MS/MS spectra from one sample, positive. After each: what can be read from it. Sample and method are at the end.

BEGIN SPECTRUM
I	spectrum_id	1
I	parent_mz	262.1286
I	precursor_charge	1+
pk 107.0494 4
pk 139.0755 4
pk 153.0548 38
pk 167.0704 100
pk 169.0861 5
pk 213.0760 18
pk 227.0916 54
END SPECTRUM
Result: Ion C11H20NO6+, likely [M+NH4]+ of C11H16O6; structure open. Estimated probability 0.99. It comes off at 618 s.
Fragment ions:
  227.0916 = C11H15O5+ (loss of H2O + NH3)
  213.0760 = C10H13O5+ (loss of CH7NO)
  169.0861 = C9H13O3+ (loss of C2H7NO3)
  167.0704 = C9H11O3+ (loss of C2H9NO3)
  153.0548 = C8H9O3+

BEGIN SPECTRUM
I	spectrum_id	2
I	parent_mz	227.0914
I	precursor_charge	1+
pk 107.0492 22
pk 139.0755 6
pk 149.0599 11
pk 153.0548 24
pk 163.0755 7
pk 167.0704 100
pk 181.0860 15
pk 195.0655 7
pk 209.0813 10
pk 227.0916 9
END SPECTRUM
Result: Ion formula C11H15O5+; adduct and structure open. Estimated probability 1.00. It comes off at 618 s.
Fragment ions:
  227.0916 = precursor
  209.0813 = C11H13O4+ (loss of H2O)
  195.0655 = C10H11O4+ (loss of CH4O)
  181.0860 = C10H13O3+ (loss of CH2O2)
  167.0704 = C9H11O3+ (loss of C2H4O2)
  163.0755 = C10H11O2+ (loss of CH2O2 + H2O)
  153.0548 = C8H9O3+ (loss of C3H6O2)
  149.0599 = C9H9O2+ (loss of C2H6O3)
  139.0755 = C8H11O2+ (loss of C3H4O3)
  107.0492 = C7H7O+

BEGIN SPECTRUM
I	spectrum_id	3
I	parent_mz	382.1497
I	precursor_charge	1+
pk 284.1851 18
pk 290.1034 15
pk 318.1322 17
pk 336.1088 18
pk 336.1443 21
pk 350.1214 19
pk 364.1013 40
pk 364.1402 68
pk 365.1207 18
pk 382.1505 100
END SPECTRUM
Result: Ion formula C18H24NO8+; adduct and structure open. Estimated probability 0.99. It comes off at 623 s.
Fragment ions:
  382.1505 = precursor
  364.1402 = C18H22NO7+ (loss of H2O)
  336.1443 = C17H22NO6+ (loss of CH2O2)
  336.1088 = C16H18NO7+ (loss of C2H6O)
  318.1322 = C14H22O8+•
  290.1034 = C15H16NO5+ (loss of C3H8O3)

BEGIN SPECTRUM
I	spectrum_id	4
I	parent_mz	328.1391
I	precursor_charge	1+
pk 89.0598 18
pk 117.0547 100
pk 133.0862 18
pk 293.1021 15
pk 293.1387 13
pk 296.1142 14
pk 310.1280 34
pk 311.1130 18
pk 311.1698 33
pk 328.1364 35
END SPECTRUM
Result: Ion formula C15H22NO7+; adduct and structure open. Estimated probability 0.99. It comes off at 624 s.
Fragment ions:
  328.1364 = precursor
  311.1130 = C15H19O7+ (loss of NH3)
  310.1280 = C15H20NO6+ (loss of H2O)
  293.1021 = C15H17O6+ (loss of H2O + NH3)
  133.0862 = C6H13O3+
  117.0547 = C5H9O3+
  89.0598 = C4H9O2+

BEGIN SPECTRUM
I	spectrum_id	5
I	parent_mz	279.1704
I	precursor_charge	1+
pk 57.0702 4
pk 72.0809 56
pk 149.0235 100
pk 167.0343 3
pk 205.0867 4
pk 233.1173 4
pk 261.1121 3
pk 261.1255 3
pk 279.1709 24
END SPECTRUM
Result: Ion formula C15H23N2O3+; adduct and structure open. Estimated probability 0.91. It comes off at 628 s.
Fragment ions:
  279.1709 = precursor
  233.1173 = C14H17O3+ (loss of CH6N2)
  149.0235 = C8H5O3+
  72.0809 = C4H10N+
  57.0702 = C4H9+

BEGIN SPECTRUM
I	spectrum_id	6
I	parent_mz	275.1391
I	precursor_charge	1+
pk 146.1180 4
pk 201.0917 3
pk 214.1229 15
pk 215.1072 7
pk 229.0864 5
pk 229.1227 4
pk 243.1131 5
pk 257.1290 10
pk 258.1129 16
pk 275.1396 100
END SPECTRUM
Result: Ion formula C15H19N2O3+; adduct and structure open. Estimated probability 0.97. It comes off at 629 s.
Fragment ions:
  275.1396 = precursor
  258.1129 = C15H16NO3+ (loss of NH3)
  257.1290 = C15H17N2O2+ (loss of H2O)
  243.1131 = C14H15N2O2+ (loss of CH4O)
  229.0864 = C14H13O3+ (loss of CH6N2)
  215.1072 = C14H15O2+ (loss of CH4N2O)
  214.1229 = C14H16NO+ (loss of CH3NO2)
  201.0917 = C13H13O2+ (loss of C2H6N2O)

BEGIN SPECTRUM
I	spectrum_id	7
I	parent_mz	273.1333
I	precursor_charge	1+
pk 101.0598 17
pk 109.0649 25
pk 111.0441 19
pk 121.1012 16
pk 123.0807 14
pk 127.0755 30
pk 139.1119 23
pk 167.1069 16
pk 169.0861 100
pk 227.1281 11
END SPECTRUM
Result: Ion C13H21O6+, likely [M+H]+ of C13H20O6; structure open. Estimated probability 0.88. It comes off at 630 s.
Fragment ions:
  227.1281 = C12H19O4+ (loss of CH2O2)
  169.0861 = C9H13O3+
  167.1069 = C10H15O2+
  139.1119 = C9H15O+
  127.0755 = C7H11O2+
  123.0807 = C8H11O+
  121.1012 = C9H13+
  111.0441 = C6H7O2+
  109.0649 = C7H9O+
  101.0598 = C5H9O2+

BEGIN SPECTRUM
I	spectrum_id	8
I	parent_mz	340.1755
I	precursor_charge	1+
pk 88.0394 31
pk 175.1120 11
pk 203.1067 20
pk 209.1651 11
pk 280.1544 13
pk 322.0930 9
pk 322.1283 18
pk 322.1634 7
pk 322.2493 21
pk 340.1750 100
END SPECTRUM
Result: Ion formula C17H26NO6+; adduct and structure open. Estimated probability 0.94. It comes off at 633 s.
Fragment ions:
  340.1750 = precursor
  280.1544 = C15H22NO4+ (loss of C2H4O2)
  203.1067 = C13H15O2+
  175.1120 = C12H15O+
  88.0394 = C3H6NO2+

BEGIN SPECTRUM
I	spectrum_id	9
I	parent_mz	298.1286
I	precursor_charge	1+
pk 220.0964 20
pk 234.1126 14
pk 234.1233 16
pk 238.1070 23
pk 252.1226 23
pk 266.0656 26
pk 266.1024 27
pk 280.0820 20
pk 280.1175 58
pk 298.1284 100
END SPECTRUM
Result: Ion formula C14H20NO6+; adduct and structure open. Estimated probability 0.99. It comes off at 634 s.
Fragment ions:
  298.1284 = precursor
  280.1175 = C14H18NO5+ (loss of H2O)
  266.1024 = C13H16NO5+ (loss of CH4O)
  252.1226 = C13H18NO4+ (loss of CH2O2)
  238.1070 = C12H16NO4+ (loss of C2H4O2)
  234.1126 = C13H16NO3+ (loss of CH2O2 + H2O)
  220.0964 = C12H14NO3+ (loss of C2H6O3)

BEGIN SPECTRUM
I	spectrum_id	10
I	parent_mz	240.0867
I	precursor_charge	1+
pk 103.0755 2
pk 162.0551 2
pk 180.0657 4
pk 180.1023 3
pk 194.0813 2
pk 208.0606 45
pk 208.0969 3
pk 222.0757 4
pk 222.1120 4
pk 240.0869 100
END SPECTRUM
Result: Ion C11H14NO5+, likely [M+H]+ of C11H13NO5; structure open. Estimated probability 0.94. It comes off at 636 s.
Fragment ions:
  240.0869 = precursor
  222.0757 = C11H12NO4+ (loss of H2O)
  208.0606 = C10H10NO4+ (loss of CH4O)
  180.0657 = C9H10NO3+ (loss of C2H4O2)

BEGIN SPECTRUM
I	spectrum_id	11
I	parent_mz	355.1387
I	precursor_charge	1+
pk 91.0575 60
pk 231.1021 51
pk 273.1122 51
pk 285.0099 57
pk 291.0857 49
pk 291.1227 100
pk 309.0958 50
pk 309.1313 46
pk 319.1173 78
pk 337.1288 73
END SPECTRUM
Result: Ion C17H23O8+, likely [M+H]+ of C17H22O8; structure open. Estimated probability 0.93. It comes off at 637 s.
Fragment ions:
  337.1288 = C17H21O7+ (loss of H2O)
  319.1173 = C17H19O6+ (loss of 2 H2O)
  291.1227 = C16H19O5+ (loss of CH2O2 + H2O)
  291.0857 = C15H15O6+ (loss of C2H8O2)
  273.1122 = C16H17O4+ (loss of CH6O4)
  231.1021 = C14H15O3+

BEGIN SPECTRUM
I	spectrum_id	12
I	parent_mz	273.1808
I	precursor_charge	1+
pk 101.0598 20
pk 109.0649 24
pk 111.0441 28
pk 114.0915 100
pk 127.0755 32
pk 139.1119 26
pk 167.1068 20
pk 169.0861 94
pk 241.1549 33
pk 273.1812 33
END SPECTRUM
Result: Ion C13H25N2O4+, likely [M+H]+ of C13H24N2O4; structure open. Estimated probability 0.96. It comes off at 641 s.
Fragment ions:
  273.1812 = precursor
  241.1549 = C12H21N2O3+ (loss of CH4O)
  169.0861 = C9H13O3+
  167.1068 = C10H15O2+
  139.1119 = C9H15O+
  127.0755 = C7H11O2+
  114.0915 = C6H12NO+
  111.0441 = C6H7O2+
  109.0649 = C7H9O+
  101.0598 = C5H9O2+

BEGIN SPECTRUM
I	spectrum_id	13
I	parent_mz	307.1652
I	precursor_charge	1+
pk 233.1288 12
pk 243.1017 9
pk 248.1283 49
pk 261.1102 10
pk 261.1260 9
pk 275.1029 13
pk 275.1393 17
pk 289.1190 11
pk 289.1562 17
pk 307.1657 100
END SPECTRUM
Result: Ion formula C16H23N2O4+; adduct and structure open. Estimated probability 0.99. It comes off at 646 s.
Fragment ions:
  307.1657 = precursor
  275.1393 = C15H19N2O3+ (loss of CH4O)
  248.1283 = C14H18NO3+ (loss of C2H5NO)
  243.1017 = C15H15O3+ (loss of CH8N2O)
  233.1288 = C13H17N2O2+ (loss of C3H6O2)

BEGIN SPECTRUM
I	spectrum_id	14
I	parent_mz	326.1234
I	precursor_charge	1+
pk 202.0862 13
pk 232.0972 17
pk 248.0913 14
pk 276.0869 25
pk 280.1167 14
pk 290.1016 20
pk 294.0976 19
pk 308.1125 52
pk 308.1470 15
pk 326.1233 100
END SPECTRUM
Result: Ion formula C15H20NO7+; adduct and structure open. Estimated probability 1.00. It comes off at 647 s.
Fragment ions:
  326.1233 = precursor
  308.1125 = C15H18NO6+ (loss of H2O)
  294.0976 = C14H16NO6+ (loss of CH4O)
  290.1016 = C15H16NO5+ (loss of 2 H2O)
  276.0869 = C14H14NO5+ (loss of CH6O2)
  248.0913 = C13H14NO4+ (loss of C2H6O3)
  232.0972 = C13H14NO3+ (loss of C2H6O4)
  202.0862 = C12H12NO2+

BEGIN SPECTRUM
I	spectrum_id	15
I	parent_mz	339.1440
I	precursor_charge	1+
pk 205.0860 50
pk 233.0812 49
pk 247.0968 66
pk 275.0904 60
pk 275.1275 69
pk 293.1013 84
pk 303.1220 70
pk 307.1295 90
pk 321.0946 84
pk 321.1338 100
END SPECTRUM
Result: Ion C17H23O7+, likely [M+H]+ of C17H22O7; structure open. Estimated probability 0.96. It comes off at 648 s.
Fragment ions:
  321.1338 = C17H21O6+ (loss of H2O)
  293.1013 = C15H17O6+ (loss of C2H6O)
  275.1275 = C16H19O4+ (loss of CH2O2 + H2O)
  247.0968 = C14H15O4+ (loss of C3H8O3)
  233.0812 = C13H13O4+
  205.0860 = C12H13O3+

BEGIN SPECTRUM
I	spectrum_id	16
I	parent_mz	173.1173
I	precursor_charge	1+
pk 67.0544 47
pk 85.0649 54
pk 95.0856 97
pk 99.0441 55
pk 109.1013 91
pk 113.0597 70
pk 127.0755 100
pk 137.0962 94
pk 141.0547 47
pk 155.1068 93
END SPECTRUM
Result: Level 3: related to the [M+H]+ ion of gamma-Decalactone, CCCCCCC1CCC(=O)O1, with +O -CH2 (+1.9793 Da). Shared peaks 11, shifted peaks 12. Ion C9H17O3+, neutral C9H16O3. The link is tentative. It comes off at 649 s.
Fragment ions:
  155.1068 = C9H15O2+ (loss of H2O)
  137.0962 = C9H13O+ (loss of 2 H2O)
  127.0755 = C7H11O2+ (loss of C2H6O)
  113.0597 = C6H9O2+ (loss of C3H8O)
  109.1013 = C8H13+ (loss of CH2O2 + H2O)
  99.0441 = C5H7O2+ (loss of C4H10O)
  95.0856 = C7H11+ (loss of C2H6O3)
  85.0649 = C5H9O+ (loss of C4H8O2)
  67.0544 = C5H7+

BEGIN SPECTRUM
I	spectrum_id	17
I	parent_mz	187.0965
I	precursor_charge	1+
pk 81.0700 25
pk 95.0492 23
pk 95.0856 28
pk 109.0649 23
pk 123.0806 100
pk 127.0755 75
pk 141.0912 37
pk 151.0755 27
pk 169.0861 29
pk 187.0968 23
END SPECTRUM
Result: Level 3: related to the [M+H]+ ion of Hydroxyphenyllactic acid, O=C(O)C(O)Cc1ccc(O)cc1, with +H4 (+4.0313 Da). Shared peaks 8, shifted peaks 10. So [M+H]+ of C9H14O4. The scaffold is a hypothesis. It comes off at 649 s.
Fragment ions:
  187.0968 = precursor
  169.0861 = C9H13O3+ (loss of H2O)
  151.0755 = C9H11O2+ (loss of 2 H2O)
  141.0912 = C8H13O2+ (loss of CH2O2)
  127.0755 = C7H11O2+ (loss of C2H4O2)
  123.0806 = C8H11O+ (loss of CH2O2 + H2O)
  109.0649 = C7H9O+ (loss of C2H6O3)
  95.0856 = C7H11+ (loss of C2H4O4)
  95.0492 = C6H7O+ (loss of C3H8O3)
  81.0700 = C6H9+

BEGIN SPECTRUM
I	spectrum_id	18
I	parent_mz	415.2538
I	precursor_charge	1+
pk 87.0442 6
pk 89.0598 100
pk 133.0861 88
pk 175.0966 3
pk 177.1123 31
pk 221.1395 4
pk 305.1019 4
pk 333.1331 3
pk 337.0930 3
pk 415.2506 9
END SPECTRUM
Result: C18H38O10, [M+H]+: Nonaethylene glycol or an isomer (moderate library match). OCCOCCOCCOCCOCCOCCOCCOCCOCCO. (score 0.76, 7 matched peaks). It comes off at 650 s.
Fragment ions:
  415.2506 = precursor
  221.1395 = C10H21O5+
  177.1123 = C8H17O4+
  175.0966 = C8H15O4+
  133.0861 = C6H13O3+
  89.0598 = C4H9O2+
  87.0442 = C4H7O2+

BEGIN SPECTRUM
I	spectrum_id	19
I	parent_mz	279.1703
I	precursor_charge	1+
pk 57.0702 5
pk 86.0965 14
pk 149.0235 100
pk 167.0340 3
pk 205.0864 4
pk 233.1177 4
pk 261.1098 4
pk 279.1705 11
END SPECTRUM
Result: Ion formula C15H23N2O3+; adduct and structure open. Estimated probability 0.91. It comes off at 652 s.
Fragment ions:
  279.1705 = precursor
  233.1177 = C14H17O3+ (loss of CH6N2)
  205.0864 = C12H13O3+ (loss of C3H10N2)
  149.0235 = C8H5O3+
  86.0965 = C5H12N+
  57.0702 = C4H9+

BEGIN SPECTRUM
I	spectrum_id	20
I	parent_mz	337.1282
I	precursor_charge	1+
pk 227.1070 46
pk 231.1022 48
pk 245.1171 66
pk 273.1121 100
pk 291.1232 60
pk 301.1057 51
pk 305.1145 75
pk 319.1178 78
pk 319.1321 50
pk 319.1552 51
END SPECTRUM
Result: Ion formula C17H21O7+; adduct and structure open. Estimated probability 0.99. It comes off at 653 s.
Fragment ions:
  319.1178 = C17H19O6+ (loss of H2O)
  291.1232 = C16H19O5+ (loss of CH2O2)
  273.1121 = C16H17O4+ (loss of CH2O2 + H2O)
  245.1171 = C15H17O3+ (loss of C2H4O4)
  231.1022 = C14H15O3+
  227.1070 = C15H15O2+

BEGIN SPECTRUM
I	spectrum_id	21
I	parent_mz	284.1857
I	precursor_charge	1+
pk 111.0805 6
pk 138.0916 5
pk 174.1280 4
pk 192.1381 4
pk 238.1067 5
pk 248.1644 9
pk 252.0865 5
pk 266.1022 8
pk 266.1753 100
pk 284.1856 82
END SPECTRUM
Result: Ion formula C15H26NO4+; adduct and structure open. Estimated probability 1.00. It comes off at 653 s.
Fragment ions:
  284.1856 = precursor
  266.1753 = C15H24NO3+ (loss of H2O)
  248.1644 = C15H22NO2+ (loss of 2 H2O)
  192.1381 = C12H18NO+ (loss of C3H8O3)
  174.1280 = C12H16N+
  138.0916 = C8H12NO+
  111.0805 = C7H11O+

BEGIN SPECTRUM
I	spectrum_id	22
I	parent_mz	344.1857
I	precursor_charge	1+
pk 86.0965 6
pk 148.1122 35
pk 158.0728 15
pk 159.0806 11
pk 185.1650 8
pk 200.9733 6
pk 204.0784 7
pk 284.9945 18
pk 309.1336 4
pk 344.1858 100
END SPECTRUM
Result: Ion formula C20H26NO4+; adduct and structure open. Estimated probability 0.91. It comes off at 655 s.
Fragment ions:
  344.1858 = precursor
  204.0784 = C12H12O3+•
  159.0806 = C11H11O+
  158.0728 = C11H10O+•
  148.1122 = C10H14N+
  86.0965 = C5H12N+

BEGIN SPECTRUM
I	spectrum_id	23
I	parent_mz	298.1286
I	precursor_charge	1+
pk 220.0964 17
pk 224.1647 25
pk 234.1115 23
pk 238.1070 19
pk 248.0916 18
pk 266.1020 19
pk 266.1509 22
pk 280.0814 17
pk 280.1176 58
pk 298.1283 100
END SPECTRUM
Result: Ion formula C14H20NO6+; adduct and structure open. Estimated probability 0.99. It comes off at 655 s.
Fragment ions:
  298.1283 = precursor
  280.1176 = C14H18NO5+ (loss of H2O)
  266.1020 = C13H16NO5+ (loss of CH4O)
  248.0916 = C13H14NO4+ (loss of CH6O2)
  238.1070 = C12H16NO4+ (loss of C2H4O2)
  220.0964 = C12H14NO3+ (loss of C2H6O3)

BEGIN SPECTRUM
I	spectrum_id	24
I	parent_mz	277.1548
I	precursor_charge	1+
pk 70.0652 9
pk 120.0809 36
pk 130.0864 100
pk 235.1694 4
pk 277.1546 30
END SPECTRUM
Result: Ion C15H21N2O3+, likely [M+H]+ of C15H20N2O3; structure open. Estimated probability 0.98. It comes off at 658 s.
Fragment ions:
  277.1546 = precursor
  130.0864 = C6H12NO2+
  120.0809 = C8H10N+
  70.0652 = C4H8N+
Candidates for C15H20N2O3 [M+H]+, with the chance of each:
  COC(=O)C1CCCN1C(=O)C(N)Cc1ccccc1 (in silico) (14%)
  other (86%)

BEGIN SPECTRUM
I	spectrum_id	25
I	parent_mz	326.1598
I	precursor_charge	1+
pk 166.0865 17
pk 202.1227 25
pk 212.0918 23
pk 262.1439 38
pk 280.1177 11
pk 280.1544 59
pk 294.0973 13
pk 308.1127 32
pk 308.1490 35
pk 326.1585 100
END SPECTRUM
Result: Ion C16H24NO6+, likely [M+H]+ of C16H23NO6; structure open. Likely class: Carboxylic acids and derivatives. Estimated probability 0.89. It comes off at 658 s.
Fragment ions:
  326.1585 = precursor
  308.1490 = C16H22NO5+ (loss of H2O)
  280.1544 = C15H22NO4+ (loss of CH2O2)
  280.1177 = C14H18NO5+ (loss of C2H6O)
  262.1439 = C15H20NO3+ (loss of CH2O2 + H2O)
  212.0918 = C10H14NO4+
  202.1227 = C13H16NO+
  166.0865 = C9H12NO2+
Candidates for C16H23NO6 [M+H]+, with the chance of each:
  COC(=O)CC1C(C(C)=CC=CC(C)C(=O)O)CNC1C(=O)O (in silico) (9%)
  CC(=CC=CC(C)(C)C(=O)O)C1CNC(C(=O)O)C1CC(=O)O (6%)
  COC(=O)C(C)C=CC=C(C)C1CNC(C(=O)O)C1CC(=O)O (in silico) (3%)
  other (82%)

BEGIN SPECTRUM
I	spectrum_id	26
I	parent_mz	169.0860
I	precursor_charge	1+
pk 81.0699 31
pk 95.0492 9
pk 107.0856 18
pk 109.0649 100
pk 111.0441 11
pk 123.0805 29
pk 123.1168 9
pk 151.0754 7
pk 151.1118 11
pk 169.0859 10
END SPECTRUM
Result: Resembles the [M+H-H2O]+ spectrum of Vanylglycol (COc1cc(C(O)CO)ccc1O, m/z 167.0703); the precursor differs by +H2. (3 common, 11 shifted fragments) That gives C9H13O3+. The link is tentative. It comes off at 659 s.
Fragment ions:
  169.0859 = precursor
  151.0754 = C9H11O2+ (loss of H2O)
  123.0805 = C8H11O+ (loss of CH2O2)
  111.0441 = C6H7O2+ (loss of C3H6O)
  109.0649 = C7H9O+ (loss of C2H4O2)
  107.0856 = C8H11+ (loss of CH2O3)
  95.0492 = C6H7O+ (loss of C3H6O2)
  81.0699 = C6H9+ (loss of C3H4O3)

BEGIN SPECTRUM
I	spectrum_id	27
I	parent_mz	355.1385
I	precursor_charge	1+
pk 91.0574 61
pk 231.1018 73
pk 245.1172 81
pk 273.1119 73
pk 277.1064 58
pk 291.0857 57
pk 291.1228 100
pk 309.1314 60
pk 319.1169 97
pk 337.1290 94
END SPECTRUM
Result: Ion C17H23O8+, likely [M+H]+ of C17H22O8; structure open. Estimated probability 0.93. It comes off at 660 s.
Fragment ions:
  337.1290 = C17H21O7+ (loss of H2O)
  319.1169 = C17H19O6+ (loss of 2 H2O)
  291.1228 = C16H19O5+ (loss of CH2O2 + H2O)
  291.0857 = C15H15O6+ (loss of C2H8O2)
  277.1064 = C15H17O5+ (loss of C2H6O3)
  273.1119 = C16H17O4+ (loss of CH6O4)
  245.1172 = C15H17O3+
  231.1018 = C14H15O3+

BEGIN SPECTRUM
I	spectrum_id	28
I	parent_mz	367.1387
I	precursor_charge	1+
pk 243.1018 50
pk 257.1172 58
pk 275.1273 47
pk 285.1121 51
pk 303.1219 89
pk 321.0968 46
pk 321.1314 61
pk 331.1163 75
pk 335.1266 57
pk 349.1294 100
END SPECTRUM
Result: Ion C18H23O8+, likely [M+H]+ of C18H22O8; structure open. Estimated probability 0.98. It comes off at 662 s.
Fragment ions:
  349.1294 = C18H21O7+ (loss of H2O)
  321.0968 = C16H17O7+ (loss of C2H6O)
  285.1121 = C17H17O4+ (loss of CH6O4)
  275.1273 = C16H19O4+ (loss of C2H4O4)
  257.1172 = C16H17O3+
  243.1018 = C15H15O3+

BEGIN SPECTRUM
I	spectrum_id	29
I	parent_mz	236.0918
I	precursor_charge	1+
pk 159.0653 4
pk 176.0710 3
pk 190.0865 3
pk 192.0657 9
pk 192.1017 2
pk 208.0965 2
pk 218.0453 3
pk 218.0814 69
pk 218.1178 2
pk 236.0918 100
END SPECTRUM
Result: Ion formula C12H14NO4+; adduct and structure open. May be an in-source fragment. Estimated probability 1.00. It comes off at 668 s.
Fragment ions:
  236.0918 = precursor
  218.0814 = C12H12NO3+ (loss of H2O)
  192.0657 = C10H10NO3+ (loss of C2H4O)
  190.0865 = C11H12NO2+ (loss of CH2O2)
  176.0710 = C10H10NO2+ (loss of C2H4O2)
  159.0653 = C7H11O4+ (loss of C5H3N)

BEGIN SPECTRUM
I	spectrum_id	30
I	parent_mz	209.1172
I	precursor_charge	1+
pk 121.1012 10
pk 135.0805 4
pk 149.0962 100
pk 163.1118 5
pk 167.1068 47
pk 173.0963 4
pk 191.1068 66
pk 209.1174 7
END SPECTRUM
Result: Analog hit: 3-hydroxy-4,6-nonadienoic acid | CCC=CC=CC(O)CC(=O)O | [M+H-H2O]+ | delta +56.0262 | +C3H4O. (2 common, 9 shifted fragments) Ion formula C12H17O3+. The scaffold is a hypothesis. It comes off at 669 s.
Fragment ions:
  209.1174 = precursor
  191.1068 = C12H15O2+ (loss of H2O)
  173.0963 = C12H13O+ (loss of 2 H2O)
  167.1068 = C10H15O2+ (loss of C2H2O)
  163.1118 = C11H15O+ (loss of CH2O2)
  149.0962 = C10H13O+ (loss of C2H4O2)
  135.0805 = C9H11O+ (loss of C3H6O2)

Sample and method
Listed for the study as a whole: Synechococcus, environmental samples
Acquired on: Q Exactive HF
Study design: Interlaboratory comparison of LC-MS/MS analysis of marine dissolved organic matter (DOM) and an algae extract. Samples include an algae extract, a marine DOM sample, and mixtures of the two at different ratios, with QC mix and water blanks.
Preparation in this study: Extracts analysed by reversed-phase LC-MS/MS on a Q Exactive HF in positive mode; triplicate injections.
This injection: material: marine dissolved organic matter; method: positive mode LC-MS/MS, Q Exactive HF
Study: DOM Interlab-LCMS 2021 - Lab24
